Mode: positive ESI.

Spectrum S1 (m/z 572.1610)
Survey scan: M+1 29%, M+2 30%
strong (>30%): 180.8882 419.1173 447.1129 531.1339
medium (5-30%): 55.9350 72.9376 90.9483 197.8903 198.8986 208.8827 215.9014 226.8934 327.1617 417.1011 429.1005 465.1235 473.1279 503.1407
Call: Not annotated. Retention 0.4 min. CE 57.

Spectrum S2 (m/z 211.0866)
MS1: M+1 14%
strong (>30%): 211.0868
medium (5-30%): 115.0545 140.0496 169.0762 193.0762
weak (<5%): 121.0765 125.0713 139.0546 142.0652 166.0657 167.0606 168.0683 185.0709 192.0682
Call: Level 3: C13H10N2O | [M+H]+ | 1-acetyl beta carboline or isomer | CC(=O)c1nccc2c1[nH]c1ccccc12. Retention 0.4 min. CE 57.
Fragment ions: 166.0657: C12H8N+ (CH3NO lost); 167.0606: C11H7N2+ (C2H4O lost); 169.0762: C11H9N2+ (C2H2O lost); 185.0709: C11H9N2O+ (C2H2 lost); 192.0682: C13H8N2+•; 193.0762: C13H9N2+ (H2O lost); 211.0868: C13H11N2O+ (precursor)

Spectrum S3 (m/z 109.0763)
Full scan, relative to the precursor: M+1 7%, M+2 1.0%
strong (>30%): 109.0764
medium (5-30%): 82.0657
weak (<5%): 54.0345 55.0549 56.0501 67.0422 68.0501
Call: The ion is C6H9N2+. (p = 1.00). Retention 0.4 min. CE 57.
Fragment ions: 54.0345: C3H4N+ (C3H5N lost); 55.0549: C4H7+ (C2H2N2 lost); 56.0501: C3H6N+ (C3H3N lost); 68.0501: C4H6N+ (C2H3N lost); 82.0657: C5H8N+ (HCN lost); 109.0764: C6H9N2+ (precursor)

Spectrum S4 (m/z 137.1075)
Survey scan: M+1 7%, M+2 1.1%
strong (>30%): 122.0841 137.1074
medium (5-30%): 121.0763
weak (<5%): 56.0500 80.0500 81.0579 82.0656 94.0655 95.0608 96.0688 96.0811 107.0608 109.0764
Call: C8H13N2+; most likely C8H12N2 as [M+H]+. No structure assigned. (p = 1.00). Retention 0.4 min. CE 57.
Fragment ions: 56.0500: C3H6N+ (C5H7N lost); 80.0500: C5H6N+ (C3H7N lost); 82.0656: C5H8N+ (C3H5N lost); 94.0655: C6H8N+ (C2H5N lost); 96.0811: C6H10N+ (C2H3N lost); 107.0608: C6H7N2+ (C2H6 lost); 109.0764: C6H9N2+ (C2H4 lost); 121.0763: C7H9N2+ (CH4 lost); 122.0841: C7H10N2+•; 137.1074: C8H13N2+ (precursor)
Chance of each structure for C8H12N2 [M+H]+: 3-Ethyl-2,5-dimethylpyrazine, CCc1nc(C)cnc1C, p=42%; 2-ethyl-3,5-dimethylpyrazine, CCc1ncc(C)nc1C, p=25%; 5-Ethyl-2,3-dimethylpyrazine, CCc1cnc(C)c(C)n1, p=14%; 2,6-Diethylpyrazine, CCc1cncc(CC)n1, p=6%; other, p=13%

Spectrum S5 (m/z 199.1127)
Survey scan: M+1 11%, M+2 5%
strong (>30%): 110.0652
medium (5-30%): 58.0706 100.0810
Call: No annotation. Retention 0.4 min. CE 57.

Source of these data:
Acquired on: Thermo Q Exactive HF hybrid Orbitrap
Preparation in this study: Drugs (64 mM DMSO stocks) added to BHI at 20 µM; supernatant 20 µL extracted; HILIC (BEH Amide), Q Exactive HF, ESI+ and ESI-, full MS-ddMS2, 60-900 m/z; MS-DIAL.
Sample: material: bacterial growth medium; dose: 20 µM; run type: medium control; medium: Brain Heart Infusion; treatment: Moxonidinehydrochloride
Title: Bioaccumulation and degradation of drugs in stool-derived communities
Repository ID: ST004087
